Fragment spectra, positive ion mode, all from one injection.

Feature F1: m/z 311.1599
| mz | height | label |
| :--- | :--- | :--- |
| 55.0548 | 2 | C4H7+ |
| 70.0656 | 1 | C4H8N+ |
| 72.0812 | 1 | C4H10N+ |
| 82.0653 | 1 | C5H8N+ |
| 83.0493 | 1 | C5H7O+ |
| 84.0810 | 1 | C5H10N+ |
| 86.0965 | 1 | C5H12N+ |
| 101.0599 | 4 | C5H9O2+ |
| 111.0555 | 1 | C5H7N2O+ |
| 112.0394 | 1 | C5H6NO2+ |
| 116.0710 | 1 | C5H10NO2+ |
| 120.0810 | 1 | C8H10N+ |
| 129.1022 | 1 | C6H13N2O+ |
| 147.1165 | 1 | C11H15+ |
| 149.0709 | 1 | C8H9N2O+ |
| 193.0974 | 8 | C10H13N2O2+ |
| 194.1006 | 1 |  |
| 211.1082 | 10 | C10H15N2O3+ |
| 212.1108 | 1 |  |
| 264.1709 | 1 |  |
| 293.1499 | 4 | C15H21N2O4+ |
| 294.1526 | 1 |  |
| 311.1598 | 100 | precursor |
-> Best ion formula, uncertain: C15H23N2O5+. (p = 0.68). Observed at 1.9 min.
Ranked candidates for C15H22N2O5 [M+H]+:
  5-[[3-(4-carboxybutoxy)-2-pyridinyl]amino]pentanoic acid, O=C(O)CCCCNc1ncccc1OCCCCC(=O)O (0.31)
  O=C(O)CCCCN(CCCCC(=O)O)c1ncccc1O (in silico) (0.03)
  something else (0.66)

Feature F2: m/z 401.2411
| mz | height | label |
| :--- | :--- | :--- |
| 70.0655 | 23 | C4H8N+ |
| 72.0812 | 31 | C4H10N+ |
| 84.0811 | 11 | C5H10N+ |
| 86.0967 | 15 | C5H12N+ |
| 100.0757 | 100 | C5H10NO+ |
| 116.0707 | 71 | C5H10NO2+ |
| 129.1026 | 4 |  |
| 159.1131 | 64 | C7H15N2O2+ |
| 169.0977 | 5 | C8H13N2O2+ |
| 186.1238 | 28 | C8H16N3O2+ |
| 187.1079 | 16 | C8H15N2O3+ |
| 199.1443 | 8 | C10H19N2O2+ |
| 215.1395 | 10 | C10H19N2O3+ |
| 258.1809 | 64 | C12H24N3O3+ |
| 259.1858 | 10 |  |
| 286.1763 | 41 | C13H24N3O4+ |
| 287.1795 | 10 |  |
| 365.2341 | 3 |  |
| 401.2397 | 13 | precursor |
-> C18H33N4O6+; most likely C18H32N4O6 as [M+H]+. No structure assigned. Class: Carboxylic acids and derivatives. (p = 0.98). Observed at 1.9 min.

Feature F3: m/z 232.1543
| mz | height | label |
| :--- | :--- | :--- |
| 56.9653 | 26 |  |
| 69.0705 | 12 | C5H9+ |
| 81.0701 | 13 | C6H9+ |
| 84.0445 | 47 | C4H6NO+ |
| 84.0809 | 24 | C5H10N+ |
| 86.0966 | 100 | C5H12N+ |
| 91.0546 | 13 | C7H7+ |
| 93.0700 | 25 | C7H9+ |
| 95.0857 | 13 | C7H11+ |
| 105.0702 | 26 | C8H9+ |
| 107.0856 | 13 | C8H11+ |
| 119.0857 | 32 | C9H11+ |
| 123.0805 | 24 | C8H11O+ |
| 130.0499 | 42 | C5H8NO3+ |
| 135.0804 | 11 | C9H11O+ |
| 145.1014 | 24 |  |
| 146.0601 | 79 |  |
| 151.0751 | 41 | C9H11O2+ |
| 168.1011 | 11 | C9H14NO2+ |
| 168.1389 | 59 | C10H18NO+ |
| 173.0963 | 19 |  |
| 173.1293 | 49 |  |
| 179.0705 | 29 |  |
| 186.1488 | 69 | C10H20NO2+ |
| 187.1489 | 22 |  |
| 192.0662 | 42 |  |
| 197.0808 | 36 |  |
| 215.1074 | 14 |  |
-> Ion formula C11H22NO4+; adduct and structure open. Class: Carboxylic acids and derivatives. (p = 0.99). Observed at 1.9 min.

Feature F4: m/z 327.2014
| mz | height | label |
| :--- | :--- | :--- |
| 70.0656 | 3 |  |
| 89.0599 | 100 | C4H9O2+ (piece *CCOCCO) |
| 90.0632 | 5 |  |
| 99.0442 | 3 |  |
| 133.0861 | 52 | C6H13O3+ (piece *CCOCCOCCO) |
| 134.0899 | 4 |  |
| 177.1124 | 11 | C8H17O4+ (piece *CCOCCOCCOCCO) |
| 327.1978 | 9 | precursor |
-> [M+H]+ of C14H30O8: heptaethylene glycol, OCCOCCOCCOCCOCCOCCOCCO. Class: Organooxygen compounds. (p = 0.94). Observed at 1.8 min.
Ranked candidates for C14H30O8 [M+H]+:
  heptaethylene glycol, OCCOCCOCCOCCOCCOCCOCCO (0.94)
  something else (0.06)

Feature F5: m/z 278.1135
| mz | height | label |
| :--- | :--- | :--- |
| 57.0704 | 4 |  |
| 149.0236 | 17 | C8H5O3+ |
| 198.1029 | 7 | C12H12N3+ |
| 216.1136 | 100 | C12H14N3O+ |
| 217.1169 | 16 |  |
| 242.0926 | 25 | C13H12N3O2+ |
| 260.1031 | 24 | C13H14N3O3+ |
| 261.1069 | 4 |  |
| 278.1136 | 17 | precursor |
-> C13H16N3O4+; most likely C13H15N3O4 as [M+H]+. No structure assigned. (p = 0.71). Observed at 1.9 min.

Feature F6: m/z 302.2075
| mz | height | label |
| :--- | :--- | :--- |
| 70.0655 | 4 |  |
| 72.0811 | 58 | C4H10N+ |
| 86.0966 | 15 | C5H12N+ |
| 132.1022 | 8 | C6H14NO2+ |
| 143.1181 | 100 | C7H15N2O+ |
| 144.1218 | 8 |  |
| 171.1130 | 37 | C8H15N2O2+ |
-> C14H28N3O4+; most likely C14H27N3O4 as [M+H]+. No structure assigned. (p = 0.99). Observed at 1.8 min.
Ranked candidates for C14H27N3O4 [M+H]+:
  Ala-Val-Ile, CCC(C)C(NC(=O)C(NC(=O)C(C)N)C(C)C)C(=O)O (0.18)
  Ala-Val-Leu, CC(C)CC(NC(=O)C(NC(=O)C(C)N)C(C)C)C(=O)O (0.12)
  something else (0.70)

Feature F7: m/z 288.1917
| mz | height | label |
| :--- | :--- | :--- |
| 72.0811 | 26 | C4H10N+ |
| 86.0966 | 19 | C5H12N+ |
| 129.1024 | 100 | C6H13N2O+ |
| 130.1060 | 6 |  |
| 132.1020 | 16 | C6H14NO2+ |
| 157.0974 | 26 | C7H13N2O2+ |
-> C13H26N3O4+; most likely C13H25N3O4 as [M+H]+. No structure assigned. Class: Carboxylic acids and derivatives. (p = 1.00). Observed at 1.8 min.
Ranked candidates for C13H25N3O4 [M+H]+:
  Gly-Val-Leu, CC(C)CC(NC(=O)C(NC(=O)CN)C(C)C)C(=O)O (0.32)
  Gly-Val-Ile, CCC(C)C(NC(=O)C(NC(=O)CN)C(C)C)C(=O)O (0.07)
  something else (0.61)

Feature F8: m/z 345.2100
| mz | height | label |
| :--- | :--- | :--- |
| 70.0655 | 14 | C4H8N+ |
| 72.0812 | 45 | C4H10N+ |
| 84.0809 | 10 | C5H10N+ |
| 86.0966 | 45 | C5H12N+ |
| 89.0599 | 100 | C4H9O2+ |
| 101.0708 | 4 |  |
| 110.0713 | 3 |  |
| 116.0705 | 10 | C5H10NO2+ |
| 123.0446 | 5 | C7H7O2+ |
| 127.0867 | 10 | C6H11N2O+ |
| 129.1028 | 4 |  |
| 130.0865 | 5 | C6H12NO2+ |
| 132.1020 | 4 | C6H14NO2+ |
| 133.0861 | 61 | C6H13O3+ |
| 137.0602 | 3 |  |
| 141.1026 | 14 | C7H13N2O+ |
| 147.0442 | 3 |  |
| 156.0773 | 4 |  |
| 169.0976 | 18 | C8H13N2O2+ |
| 177.1125 | 10 |  |
| 186.1238 | 75 | C8H16N3O2+ |
| 187.1083 | 13 | C8H15N2O3+ |
| 187.1247 | 5 |  |
| 200.1397 | 4 | C9H18N3O2+ |
| 214.1188 | 24 | C9H16N3O3+ |
| 215.1033 | 3 |  |
| 244.1237 | 4 |  |
| 327.2013 | 23 | C15H27N4O4+ |
-> C15H29N4O5+; most likely C15H28N4O5 as [M+H]+. No structure assigned. (p = 0.95). Observed at 1.8 min.

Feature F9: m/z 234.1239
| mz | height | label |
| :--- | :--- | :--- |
| 57.0705 | 7 | C4H9+ |
| 81.0701 | 5 | C6H9+ |
| 84.0809 | 3 |  |
| 84.9599 | 3 |  |
| 93.0699 | 3 |  |
| 100.0395 | 9 | C4H6NO2+ |
| 134.0599 | 3 | C8H8NO+ |
| 138.0916 | 11 | C8H12NO+ |
| 156.1021 | 5 | C8H14NO2+ |
| 170.1178 | 20 |  |
| 171.0919 | 4 | C11H11N2+ |
| 171.1206 | 3 |  |
| 179.1067 | 7 | C11H15O2+ |
| 188.1302 | 6 |  |
| 191.0820 | 3 | C10H11N2O2+ |
| 198.1031 | 9 | C12H12N3+ |
| 210.9509 | 4 |  |
| 216.1135 | 82 | C12H14N3O+ |
| 216.1580 | 3 |  |
| 217.1163 | 10 |  |
| 218.1177 | 5 |  |
| 234.1240 | 100 | precursor |
-> Ion formula C12H16N3O2+; adduct and structure open. (p = 0.98). Observed at 1.9 min.

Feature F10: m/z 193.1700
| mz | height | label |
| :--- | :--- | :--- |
| 71.0859 | 14 | C5H11+ |
| 123.0918 | 82 | C7H11N2+ |
| 124.0953 | 7 |  |
| 133.1012 | 3 |  |
| 146.0602 | 45 |  |
| 147.0635 | 7 |  |
| 193.1701 | 100 | precursor |
-> Ion formula C12H21N2+; adduct and structure open. (p = 0.98). Observed at 1.9 min.

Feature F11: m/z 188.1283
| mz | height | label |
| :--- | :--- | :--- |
| 69.0703 | 4 | C5H9+ |
| 82.0654 | 3 |  |
| 83.0858 | 4 |  |
| 93.0699 | 3 |  |
| 95.0856 | 7 | C7H11+ |
| 96.0445 | 5 | C5H6NO+ |
| 96.0809 | 3 |  |
| 97.0649 | 4 |  |
| 110.0602 | 10 | C6H8NO+ |
| 110.0966 | 38 | C7H12N+ |
| 111.0999 | 3 |  |
| 138.0915 | 100 | C8H12NO+ |
| 139.0950 | 9 |  |
| 140.1071 | 12 | C8H14NO+ |
| 156.1022 | 43 | C8H14NO2+ |
| 157.1057 | 4 |  |
| 170.1178 | 58 | C9H16NO2+ |
| 171.1212 | 8 |  |
-> C9H18NO3+; most likely C9H17NO3 as [M+H]+. No structure assigned. (p = 0.99). Observed at 1.9 min.

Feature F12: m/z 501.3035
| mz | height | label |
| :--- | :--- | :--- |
| 83.0605 | 8 | C4H7N2+ |
| 84.0446 | 14 | C4H6NO+ |
| 86.0966 | 100 | C5H12N+ |
| 87.0998 | 3 |  |
| 101.0711 | 10 | C4H9N2O+ |
| 129.0658 | 11 | C5H9N2O2+ |
| 130.0500 | 35 | C5H8NO3+ |
| 141.0661 | 6 | C6H9N2O2+ |
| 147.0766 | 97 | C5H11N2O3+ |
| 148.0797 | 4 |  |
| 169.1341 | 5 | C9H17N2O+ |
| 196.1446 | 40 | C10H18N3O+ |
| 197.1288 | 29 | C10H17N2O2+ |
| 214.1552 | 38 | C10H20N3O2+ |
| 215.1589 | 5 |  |
| 224.1397 | 24 | C11H18N3O2+ |
| 225.1232 | 5 | C11H17N2O3+ |
| 242.1502 | 27 | C11H20N3O3+ |
| 243.1318 | 5 | C6H19N4O6+ |
| 260.1606 | 37 | C11H22N3O4+ |
| 261.1640 | 6 |  |
| 337.2236 | 5 |  |
| 338.2029 | 6 | C12H28N5O6+ |
| 355.2345 | 22 | C17H31N4O4+ |
| 356.2359 | 4 |  |
| 483.2943 | 12 | C22H39N6O6+ |
| 484.2944 | 4 |  |
| 501.3038 | 7 | precursor |
-> C22H41N6O7+; most likely C22H40N6O7 as [M+H]+. No structure assigned. Class: Polypeptides. (p = 0.98). Observed at 1.8 min.
Ranked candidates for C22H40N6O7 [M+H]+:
  CC(C)CC(NC(=O)C(N)CCC(N)=O)C(=O)NC(CC(C)C)C(=O)NC(CCC(N)=O)C(=O)O (in silico) (0.11)
  CCC(C)C(NC(=O)C(N)CCC(N)=O)C(=O)NC(CC(C)C)C(=O)NC(CCC(N)=O)C(=O)O (in silico) (0.04)
  something else (0.85)

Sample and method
Organism: Rattus norvegicus
MS platform: Q Exactive
This injection: material: feces
Title: ONR RatStudy
Repository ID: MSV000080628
